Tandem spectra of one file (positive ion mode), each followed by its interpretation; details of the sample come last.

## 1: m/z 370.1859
(215.107, 19)
(229.122, 26) = C15H17O2+
(243.138, 26) = C16H19O2+
(247.133, 19) = C15H19O3+
(261.112, 21) = C15H17O4+
(271.133, 33) = C17H19O3+
(275.128, 26) = C16H19O4+
(289.108, 27) = C16H17O5+
(289.144, 59) = C17H21O4+
(299.128, 22) = C18H19O4+
(307.118, 32) = C16H19O6+
(307.154, 43) = C17H23O5+
(317.102, 19)
(317.139, 58) = C18H21O5+
(335.112, 49)
(335.149, 100) = C18H23O6+
(353.122, 38)
(353.160, 72) = C18H25O7+
Annotation: Likely formula C18H24O7 ([M+NH4]+, ion C18H28NO7+). Eluted at 5.3 min.

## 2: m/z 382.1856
(86.061, 19)
(101.060, 100) = C5H9O2+
(102.064, 44)
(118.087, 98)
(119.090, 45)
(122.001, 30)
(149.995, 14)
(168.006, 29) = C7H4O5+•
(236.068, 58) = C12H12O5+•
(237.072, 79)
(283.133, 15) = C18H19O3+
(301.143, 24)
(319.154, 22) = C18H23O5+
(329.138, 19)
(347.112, 18)
(347.149, 42) = C19H23O6+
(365.122, 14)
(365.160, 41) = C19H25O7+
Annotation: Ion formula C19H28NO7+; adduct and structure open. Eluted at 5.3 min.

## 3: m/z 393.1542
(157.101, 29)
(225.128, 28) = C16H17O+
(227.106, 33) = C15H15O2+
(241.123, 37) = C16H17O2+
(255.101, 28)
(255.138, 33) = C17H19O2+
(269.118, 45) = C17H17O3+
(283.133, 42) = C18H19O3+
(287.128, 35) = C17H19O4+
(301.144, 44) = C18H21O4+
(311.128, 36) = C19H19O4+
(315.123, 38) = C18H19O5+
(329.139, 67) = C19H21O5+
(333.136, 32)
(347.150, 48) = C19H23O6+
(357.133, 52) = C20H21O6+
(375.145, 69) = C20H23O7+
(393.156, 100) = C20H25O8+ precursor
Annotation: Ion formula C20H25O8+; adduct and structure open. Eluted at 5.4 min.

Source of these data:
Source given for the study: environmental samples
MS platform: Q Exactive
Preparation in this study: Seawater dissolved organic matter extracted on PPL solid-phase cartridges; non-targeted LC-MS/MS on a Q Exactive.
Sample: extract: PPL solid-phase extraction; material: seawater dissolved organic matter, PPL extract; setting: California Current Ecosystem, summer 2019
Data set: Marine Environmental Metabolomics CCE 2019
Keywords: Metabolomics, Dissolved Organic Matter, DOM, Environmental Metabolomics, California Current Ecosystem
